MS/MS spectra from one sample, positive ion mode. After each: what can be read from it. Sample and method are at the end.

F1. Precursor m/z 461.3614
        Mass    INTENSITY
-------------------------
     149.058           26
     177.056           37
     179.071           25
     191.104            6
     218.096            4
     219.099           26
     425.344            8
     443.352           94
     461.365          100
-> Composition C29H49O4+; not identified further. Class: Prenol lipids. Confidence 0.99. Retention time: 4.5 min.
Peaks:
  177.056 = C10H9O3+
  179.071 = C10H11O3+
  425.344 = C29H45O2+ loss of 2 H2O
  443.352 = C29H47O3+ loss of H2O
  461.365 = precursor
Structure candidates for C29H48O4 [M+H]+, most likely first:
  Cc1c(C)c2c(c(C(=O)O)c1O)CCC(C)(CCCC(C)CCCC(C)CCCC(C)C)O2, p=27%
  Cc1c(O)c(C)c(C(=O)O)c2c1CCC(C)(CCCC(C)CCCC(C)CCCC(C)C)O2, p=23%
  Cc1c(O)c(C(=O)O)c(C)c2c1CCC(C)(CCCC(C)CCCC(C)CCCC(C)C)O2 (in silico), p=5%
  CCCCCCCCCCCCCCCCC1(C)CCc2c(c(C)c(C)c(O)c2C(=O)O)O1, p=4%
  none of these, p=41%

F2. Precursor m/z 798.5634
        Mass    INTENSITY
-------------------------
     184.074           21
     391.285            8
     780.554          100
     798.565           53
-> C44H81NO9P+; most likely C44H80NO9P as [M+H]+. No structure assigned. Class: Glycerophospholipids. Confidence 0.91. Retention time: 4.6 min.
Peaks:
  184.074 = C5H15NO4P+
  391.285 = C24H39O4+
  780.554 = C44H79NO8P+ loss of H2O
  798.565 = precursor

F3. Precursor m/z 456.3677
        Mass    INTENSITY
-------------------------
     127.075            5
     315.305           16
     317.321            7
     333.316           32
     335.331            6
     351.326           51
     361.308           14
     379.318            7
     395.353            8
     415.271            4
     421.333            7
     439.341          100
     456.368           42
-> C26H50NO5+; most likely C26H46O5 as [M+NH4]+. No structure assigned. Class: Fatty Acyls. Confidence 0.99. Retention time: 4.1 min.
Peaks:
  127.075 = C7H11O2+
  315.305 = C23H39+ loss of C3H11NO5
  317.321 = C23H41+ loss of C3H9NO5
  333.316 = C23H41O+ loss of C3H9NO4
  335.331 = C23H43O+ loss of C3H7NO4
  351.326 = C23H43O2+ loss of C3H7NO3
  395.353 = C25H47O3+ loss of CH3NO2
  421.333 = C26H45O4+ loss of H2O + NH3
  439.341 = C26H47O5+ loss of NH3
  456.368 = precursor
Structure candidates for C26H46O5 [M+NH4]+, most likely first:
  CCCCCCCCCCCCCCCCCC=C1CC(CO)(COC(C)=O)OC1=O, p=46%
  none of these, p=54%

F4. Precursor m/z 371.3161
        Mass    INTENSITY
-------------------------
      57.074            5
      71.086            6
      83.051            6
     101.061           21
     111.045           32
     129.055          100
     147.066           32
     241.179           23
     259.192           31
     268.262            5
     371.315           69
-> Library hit: Di(2-ethylhexyl) adipate; C22H42O4; [M+H]+; CCCCC(CC)COC(=O)CCCCC(=O)OCC(CC)CCCC. Compound class: Fatty Acyls. Retention time: 4.2 min.
Peaks:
  71.086 = C5H11+
  101.061 = C5H9O2+
  111.045 = C6H7O2+
  129.055 = C6H9O3+
  147.066 = C6H11O4+
  259.192 = C14H27O4+ loss of C8H16
  371.315 = precursor

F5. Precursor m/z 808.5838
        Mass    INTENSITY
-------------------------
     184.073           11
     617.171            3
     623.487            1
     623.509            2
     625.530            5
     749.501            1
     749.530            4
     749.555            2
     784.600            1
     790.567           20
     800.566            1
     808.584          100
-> PC 38:5, C46H82NO8P, [M+H]+; phosphatidylcholine by its class-specific fragments. Retention time: 5.2 min.
Peaks:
  184.073 = C5H15NO4P+
  808.584 = precursor

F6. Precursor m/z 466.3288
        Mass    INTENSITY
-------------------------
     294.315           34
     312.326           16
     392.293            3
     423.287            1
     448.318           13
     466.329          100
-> C23H49NO6P+; most likely C23H48NO6P as [M+H]+. No structure assigned. Class: Glycerophospholipids. Confidence 0.98. Retention time: 2.9 min.
Peaks:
  294.315 = C20H40N+ loss of C3H9O6P
  312.326 = C20H42NO+ loss of C3H7O5P
  392.293 = C20H43NO4P+ loss of C3H6O2
  423.287 = C21H44O6P+ loss of C2H5N
  448.318 = C23H47NO5P+ loss of H2O
  466.329 = precursor

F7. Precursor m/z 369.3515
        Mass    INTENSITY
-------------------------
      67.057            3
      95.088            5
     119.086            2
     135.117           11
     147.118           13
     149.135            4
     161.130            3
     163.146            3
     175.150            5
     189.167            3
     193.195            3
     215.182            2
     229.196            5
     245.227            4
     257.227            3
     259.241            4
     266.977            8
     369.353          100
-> Composition C27H45+; not identified further. Class: Steroids and steroid derivatives. Confidence 0.99. Retention time: 3.0 min.
Peaks:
  119.086 = C9H11+
  135.117 = C10H15+
  147.118 = C11H15+
  175.150 = C13H19+ loss of C14H26
  193.195 = C14H25+ loss of C13H20
  229.196 = C17H25+ loss of C10H20
  245.227 = C18H29+ loss of C9H16
  257.227 = C19H29+ loss of C8H16
  259.241 = C19H31+ loss of C8H14
  369.353 = precursor

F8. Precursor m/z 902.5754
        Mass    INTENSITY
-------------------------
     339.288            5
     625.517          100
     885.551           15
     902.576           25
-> C47H85NO13P+; most likely C47H81O13P as [M+NH4]+. No structure assigned. Class: Glycerophospholipids. Confidence 1.00. Retention time: 5.4 min.
Peaks:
  339.288 = C21H39O3+
  885.551 = C47H82O13P+ loss of NH3
  902.576 = precursor

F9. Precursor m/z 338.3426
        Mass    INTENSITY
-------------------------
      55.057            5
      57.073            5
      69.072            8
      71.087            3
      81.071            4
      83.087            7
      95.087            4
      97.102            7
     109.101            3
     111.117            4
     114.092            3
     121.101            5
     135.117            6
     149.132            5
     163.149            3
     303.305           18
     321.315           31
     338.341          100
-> Composition C22H44NO+; not identified further. Class: Fatty Acyls. Confidence 1.00. Retention time: 4.5 min.
Peaks:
  81.071 = C6H9+
  95.087 = C7H11+
  97.102 = C7H13+
  109.101 = C8H13+
  111.117 = C8H15+
  114.092 = C6H12NO+
  121.101 = C9H13+
  135.117 = C10H15+
  149.132 = C11H17+ loss of C11H27NO
  163.149 = C12H19+ loss of C10H25NO
  303.305 = C22H39+ loss of H2O + NH3
  321.315 = C22H41O+ loss of NH3
  338.341 = precursor

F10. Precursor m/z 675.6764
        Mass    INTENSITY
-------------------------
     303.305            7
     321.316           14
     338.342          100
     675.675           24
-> Composition C44H87N2O2+; not identified further. Class: Fatty Acyls. Confidence 0.98. Retention time: 4.5 min.
Peaks:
  303.305 = C22H39+
  321.316 = C22H41O+
  338.342 = C22H44NO+
  675.675 = precursor

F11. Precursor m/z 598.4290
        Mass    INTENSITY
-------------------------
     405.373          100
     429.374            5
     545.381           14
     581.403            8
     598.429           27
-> C33H60NO8+; most likely C33H56O8 as [M+NH4]+. No structure assigned. Confidence 0.95. Retention time: 3.9 min.
Peaks:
  405.373 = C27H49O2+ loss of C6H11NO6
  429.374 = C29H49O2+ loss of C4H11NO6
  581.403 = C33H57O8+ loss of NH3
  598.429 = precursor
Structure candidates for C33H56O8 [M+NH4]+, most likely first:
  CCCCCCCCCCCCCCCCCCCCCc1cc(O)cc(OC2OC(C(=O)O)C(O)C(O)C2O)c1 (in silico), p=21%
  none of these, p=79%

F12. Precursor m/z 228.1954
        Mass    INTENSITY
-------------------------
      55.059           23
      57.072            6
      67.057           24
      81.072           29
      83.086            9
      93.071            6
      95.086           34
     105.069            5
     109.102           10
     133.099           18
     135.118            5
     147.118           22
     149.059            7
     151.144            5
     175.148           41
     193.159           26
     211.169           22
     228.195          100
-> Composition C13H26NO2+; not identified further. Class: Fatty Acyls. Confidence 1.00. Retention time: 3.3 min.
Peaks:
  83.086 = C6H11+ loss of C7H15NO2
  93.071 = C7H9+ loss of C6H17NO2
  95.086 = C7H11+ loss of C6H15NO2
  109.102 = C8H13+ loss of C5H13NO2
  135.118 = C10H15+ loss of C3H11NO2
  147.118 = C11H15+ loss of C2H11NO2
  175.148 = C13H19+ loss of 2 H2O + NH3
  193.159 = C13H21O+ loss of H2O + NH3
  211.169 = C13H23O2+ loss of NH3
  228.195 = precursor

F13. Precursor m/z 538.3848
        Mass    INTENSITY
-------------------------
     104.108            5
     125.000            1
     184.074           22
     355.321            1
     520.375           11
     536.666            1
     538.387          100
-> [M+H]+ of LPC 19:0, C27H56NO7P (rule-based lipid annotation). The spectrum gives chain length, not branching or attachment site. Retention time: 2.9 min.
Peaks:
  104.108 = C5H14NO+
  125.000 = C2H6O4P+
  184.074 = C5H15NO4P+
  355.321 = C22H43O3+ loss of C5H14NO4P
  520.375 = C27H55NO6P+ loss of H2O
  538.387 = precursor

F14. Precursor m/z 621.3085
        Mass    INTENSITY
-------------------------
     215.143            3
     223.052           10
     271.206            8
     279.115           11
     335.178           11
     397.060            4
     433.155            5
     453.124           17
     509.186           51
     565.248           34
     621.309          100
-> C33H51O7P2+; most likely C33H50O7P2 as [M+H]+. No structure assigned. Class: Benzene and substituted derivatives. Confidence 0.95. Retention time: 4.8 min.
Peaks:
  215.143 = C15H19O+
  223.052 = C11H12O3P+
  271.206 = C19H27O+
  279.115 = C15H20O3P+
  397.060 = C17H19O7P2+
  433.155 = C19H31O7P2+ loss of C14H20
  453.124 = C21H27O7P2+ loss of C12H24
  509.186 = C25H35O7P2+ loss of C8H16
  565.248 = C29H43O7P2+ loss of C4H8
  621.309 = precursor
Structure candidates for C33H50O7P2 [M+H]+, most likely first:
  CC(C)(C)c1ccc(OP2OCC3(CO2)COP(=O)(Oc2ccc(C(C)(C)C)cc2C(C)(C)C)OC3)c(C(C)(C)C)c1, p=30%
  CC(C)(C)c1ccc(OP2(=O)OCC3(CO2)COP(=O)(c2ccc(C(C)(C)C)cc2C(C)(C)C)OC3)c(C(C)(C)C)c1 (in silico), p=4%
  none of these, p=66%

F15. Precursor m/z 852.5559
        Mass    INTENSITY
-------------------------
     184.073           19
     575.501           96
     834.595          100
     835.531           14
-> PI 34:2, C43H79O13P, [M+NH4]+; phosphatidylinositol by its class-specific fragments. Retention time: 5.3 min.
Peaks:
  575.501 = C37H67O4+
  835.531 = C43H80O13P+ loss of NH3

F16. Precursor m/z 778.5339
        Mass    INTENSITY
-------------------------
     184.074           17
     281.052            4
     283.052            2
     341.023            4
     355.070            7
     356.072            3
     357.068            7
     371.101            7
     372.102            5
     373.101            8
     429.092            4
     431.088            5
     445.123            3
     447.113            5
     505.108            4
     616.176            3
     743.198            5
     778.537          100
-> Fragments are those of a phosphatidylcholine. Mass fits PC 36:6, C44H76NO8P, as [M+H]+. Retention time: 5.5 min.
Peaks:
  184.074 = C5H15NO4P+
  283.052 = C16H12O3P+
  778.537 = precursor

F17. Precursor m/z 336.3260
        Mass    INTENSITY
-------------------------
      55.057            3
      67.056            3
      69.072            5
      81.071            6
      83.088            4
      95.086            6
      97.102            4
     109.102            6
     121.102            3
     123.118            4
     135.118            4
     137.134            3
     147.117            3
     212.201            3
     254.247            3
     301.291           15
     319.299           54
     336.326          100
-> Composition C22H42NO+; not identified further. Confidence 0.99. Retention time: 3.9 min.
Peaks:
  95.086 = C7H11+
  97.102 = C7H13+
  109.102 = C8H13+
  121.102 = C9H13+
  123.118 = C9H15+
  135.118 = C10H15+
  137.134 = C10H17+ loss of C12H25NO
  147.117 = C11H15+ loss of C11H27NO
  212.201 = C13H26NO+ loss of C9H16
  301.291 = C22H37+ loss of H2O + NH3
  319.299 = C22H39O+ loss of NH3
  336.326 = precursor

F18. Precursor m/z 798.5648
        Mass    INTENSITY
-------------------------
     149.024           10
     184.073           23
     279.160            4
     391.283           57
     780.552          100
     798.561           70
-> C44H81NO9P+; most likely C44H80NO9P as [M+H]+. No structure assigned. Class: Glycerophospholipids. Confidence 0.91. Retention time: 4.0 min.
Peaks:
  149.024 = C8H5O3+
  184.073 = C5H15NO4P+
  279.160 = C16H23O4+
  391.283 = C24H39O4+
  780.552 = C44H79NO8P+ loss of H2O
  798.561 = precursor

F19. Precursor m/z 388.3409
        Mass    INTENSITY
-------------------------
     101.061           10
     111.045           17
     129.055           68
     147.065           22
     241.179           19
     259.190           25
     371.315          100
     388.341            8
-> Composition C22H46NO4+; not identified further. Class: Fatty Acyls. Confidence 1.00. Retention time: 4.2 min.
Peaks:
  101.061 = C5H9O2+
  111.045 = C6H7O2+
  129.055 = C6H9O3+
  147.065 = C6H11O4+
  259.190 = C14H27O4+ loss of C8H19N
  371.315 = C22H43O4+ loss of NH3
  388.341 = precursor

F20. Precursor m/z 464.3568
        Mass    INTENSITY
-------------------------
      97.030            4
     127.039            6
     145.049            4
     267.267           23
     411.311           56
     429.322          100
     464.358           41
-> C24H50NO7+; most likely C24H46O7 as [M+NH4]+. No structure assigned. Confidence 0.99. Retention time: 3.0 min.
Peaks:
  127.039 = C6H7O3+
  145.049 = C6H9O4+
  411.311 = C24H43O5+ loss of 2 H2O + NH3
  429.322 = C24H45O6+ loss of H2O + NH3
  464.358 = precursor
Structure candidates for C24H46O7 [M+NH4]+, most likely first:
  CCCCCCCCCCCCCCCCCC(=O)OCC1OC(O)C(O)C(O)C1O, p=21%
  CCCCCCCCCCCCCCCCCC(=O)OC1C(O)OC(CO)C(O)C1O, p=5%
  CCCCCCCCCCCCCCCCCC(=O)OC1C(O)C(O)OC(CO)C1O, p=4%
  CCCCCCCCCCCCCCCCCC(=O)OC1C(O)C(O)C(O)C(O)C1O, p=4%
  CCCCCCCCCCCCCCCCCC(=O)OCC(O)C(O)C(O)C(O)C=O, p=3%
  none of these, p=63%

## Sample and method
Source: Rattus norvegicus
Run details: material: plasma; genotype: low capacity runner; method: reversed phase LC-QTOF; time: 52 weeks of diet; treatment: caloric restriction 40%; feeding state: Fed
Study: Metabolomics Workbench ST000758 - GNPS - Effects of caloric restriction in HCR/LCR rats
